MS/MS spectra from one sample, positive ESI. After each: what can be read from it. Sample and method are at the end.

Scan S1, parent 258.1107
85.029 2 / 86.097 18 <C5H12N+> / 97.027 4 / 98.985 15 <H4O4P+>
100.077 7 / 104.107 55 <C5H14NO+> / 105.111 2 / 109.030 3
111.054 2 / 124.037 3 / 125.000 100 <C2H6O4P+> / 125.109 2
126.001 2 / 126.066 4 / 126.092 5 <C7H12NO+> / 127.040 4
128.072 4 / 143.012 4 / 145.049 2 / 166.064 8 <C5H13NO3P+ (loss of C3H8O3)>
168.105 2 / 169.097 2 / 170.083 4 / 184.073 73 <C5H15NO4P+ (loss of C3H6O2)>
185.076 5 / 195.110 5 / 196.101 2 / 213.120 4
214.110 5 / 215.141 5 / 242.105 5 / 258.111 11 <C8H21NO6P+ (precursor)>
Assignment: Ion formula C8H21NO6P+; adduct and structure open. Likely class: Glycerophospholipids. Retention 20 s.

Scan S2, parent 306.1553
70.066 2 / 84.081 2 / 85.029 2 / 97.029 3
99.044 2 / 110.061 2 / 112.076 8 <C6H10NO+> / 116.070 2
127.039 5 <C6H7O3+> / 128.071 4 / 128.108 10 <C7H14NO+> / 140.071 2
142.087 4 <C7H12NO2+> / 144.102 31 <C7H14NO2+> / 145.105 3 / 152.071 5 <C8H10NO2+>
154.086 8 <C8H12NO2+> / 156.102 28 <C8H14NO2+> / 166.086 2 / 178.087 3
186.113 3 / 196.097 13 <C10H14NO3+> / 197.101 2 / 198.112 3
214.107 69 <C10H16NO4+ (loss of C3H8O3)> / 215.110 6 / 226.108 9 <C11H16NO4+ (loss of C2H8O3)> / 228.123 4 <C11H18NO4+ (loss of C2H6O3)>
232.118 6 <C10H18NO5+ (loss of C3H6O2)> / 242.103 14 <C11H16NO5+ (loss of C2H8O2)> / 244.115 3 / 252.123 2
270.134 100 <C13H20NO5+ (loss of 2 H2O)> / 271.137 12 / 288.144 48 <C13H22NO6+ (loss of H2O)> / 289.147 5
Assignment: C13H24NO7+; most likely C13H23NO7 as [M+H]+. No structure assigned. Likely class: Carboxylic acids and derivatives. Retention 26 s.
Candidates for C13H23NO7 [M+H]+, with the chance of each: 15% CCOC(=O)C1CCCN1CC(=O)C(O)C(O)C(O)CO (in silico); 3% CCOC(=O)C1CCCN1CC1(O)OC(CO)C(O)C1O (in silico); 3% CCOC(=O)C1CCCN1CC1(O)OCC(O)C(O)C1O (in silico); 79% something else

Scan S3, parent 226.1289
69.036 8 / 73.029 4 / 81.035 8 / 85.029 76 <C4H5O2+>
86.032 3 / 97.029 28 <C5H5O2+> / 99.027 4 / 99.045 23
101.022 7 / 103.041 3 / 109.030 6 / 111.012 4
111.043 4 / 112.038 3 / 115.039 17 <C5H7O3+> / 121.030 4
127.039 100 <C6H7O3+ (loss of C2H13NO3)> / 128.044 4 / 136.075 4 / 142.087 4
145.050 44 <C6H9O4+ (loss of C2H11NO2)> / 146.057 5 / 152.073 4 / 163.062 9
167.031 3 / 178.086 7 / 181.099 4 / 190.055 4
224.054 3
Assignment: C8H20NO6+; most likely C8H16O6 as [M+NH4]+. No structure assigned. Likely class: Organooxygen compounds. Retention 31 s.
Candidates for C8H16O6 [M+NH4]+, with the chance of each: 45% Eleutheroside C, CCOC1OC(CO)C(O)C(O)C1O; 13% Ethyl beta-d-galactofuranoside, CCOC1OC(C(O)CO)C(O)C1O; 42% something else

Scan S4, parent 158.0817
70.067 21 / 84.045 100 <C4H6NO+ (loss of C3H6O2)> / 84.081 4 / 85.049 3
87.045 2 / 98.062 3 / 100.076 5 <C5H10NO+ (loss of C2H2O2)> / 112.045 2
112.076 59 <C6H10NO+ (loss of CH2O2)> / 113.083 6 / 130.050 4 <C5H8NO3+ (loss of C2H4)> / 130.084 6
158.081 38 <C7H12NO3+ (precursor)>
Assignment: Ion formula C7H12NO3+; adduct and structure open. Retention 36 s.
Candidates for C7H11NO3 [M+H]+, with the chance of each: 13% 1-ethyl-5-oxopyrrolidine-2-carboxylic acid, CCN1C(=O)CCC1C(=O)O; 87% something else

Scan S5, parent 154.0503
80.051 7 / 81.034 3 <C5H5O+ (loss of C2H3NO2)> / 94.030 3 <C5H4NO+ (loss of C2H4O2)> / 95.010 3
96.046 5 / 108.045 34 <C6H6NO+ (loss of CH2O2)> / 109.046 3 / 110.060 21 <C6H8NO+ (loss of CO2)>
111.033 2 / 126.055 20 <C6H8NO2+ (loss of CO)> / 127.037 3 / 127.058 3
137.024 8 <C7H5O3+ (loss of NH3)> / 139.027 3 / 140.033 6 / 154.050 100 <C7H8NO3+ (precursor)>
Assignment: C7H8NO3+; most likely C7H7NO3 as [M+H]+. No structure assigned. Likely class: Pyridines and derivatives. Retention 37 s.
Candidates for C7H7NO3 [M+H]+, with the chance of each: 18% 1-Methyl-6-oxo-1,6-dihydropyridine-3-carboxylic acid, Cn1cc(C(=O)O)ccc1=O; 82% something else

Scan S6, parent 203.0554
68.999 16 / 83.013 2 / 111.008 100 <C5H3O3+ (loss of C3H8O3)> / 112.012 7
129.015 4 / 139.003 69 / 140.007 4 / 157.014 2
Assignment: C8H11O6+; most likely C8H10O6 as [M+H]+. No structure assigned. Likely class: Carboxylic acids and derivatives. Retention 53 s.
Candidates for C8H10O6 [M+H]+, with the chance of each: 30% Ethyl aconitate, CCOC(=O)C=C(CC(=O)O)C(=O)O; 22% 3-ethoxycarbonylpent-2-enedioic acid, CCOC(=O)C(=CC(=O)O)CC(=O)O; 5% 2-(3-ethoxy-3-oxopropylidene)propanedioic acid, CCOC(=O)CC=C(C(=O)O)C(=O)O; 43% something else

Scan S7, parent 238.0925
68.999 5 / 87.008 2 / 105.018 1 / 111.008 39 <C5H3O3+>
112.011 2 / 115.004 2 / 115.040 10 <C5H7O3+> / 120.008 4
129.018 30 <C5H5O4+> / 130.021 1 / 133.050 18 <C5H9O4+> / 139.003 100
140.007 5 / 147.030 2 / 157.014 18 <C6H5O5+ (loss of C2H11NO2)> / 157.050 36 <C7H9O4+ (loss of CH7NO3)>
158.054 2 / 158.997 1 / 185.045 5 <C8H9O5+ (loss of 2 H2O + NH3)> / 205.004 1
Assignment: C8H16NO7+; most likely C8H12O7 as [M+NH4]+. No structure assigned. Likely class: Carboxylic acids and derivatives. Retention 54 s.
Candidates for C8H12O7 [M+NH4]+, with the chance of each: 24% 2-(2-ethoxy-2-oxoethyl)-2-hydroxybutanedioic acid, CCOC(=O)CC(O)(CC(=O)O)C(=O)O; 6% 3-ethoxycarbonyl-3-hydroxypentanedioic acid, CCOC(=O)C(O)(CC(=O)O)CC(=O)O; 70% something else

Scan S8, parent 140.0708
67.057 10 / 77.038 10 <C6H5+ (loss of CH5NO2)> / 78.036 14 / 79.041 12 <C5H5N+•>
92.050 12 <C6H6N+ (loss of CH4O2)> / 93.058 55 <C6H7N+•> / 94.026 5 / 94.066 100 <C6H8N+ (loss of CH2O2)>
95.069 11 / 96.045 22 <C5H6NO+ (loss of C2H4O)> / 104.049 32 <C7H6N+ (loss of 2 H2O)> / 105.045 15
110.062 8 / 122.061 47 / 123.060 8
Assignment: C7H10NO2+; most likely C7H9NO2 as [M+H]+. No structure assigned. Retention 76 s.

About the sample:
Source given for the study: food metagenome
Mass spectrometer: maXis
Method: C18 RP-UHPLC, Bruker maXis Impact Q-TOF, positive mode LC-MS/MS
Material: food and beverage
Extract: ethanol
Project: Global Foodomics dataset 3500
Accession: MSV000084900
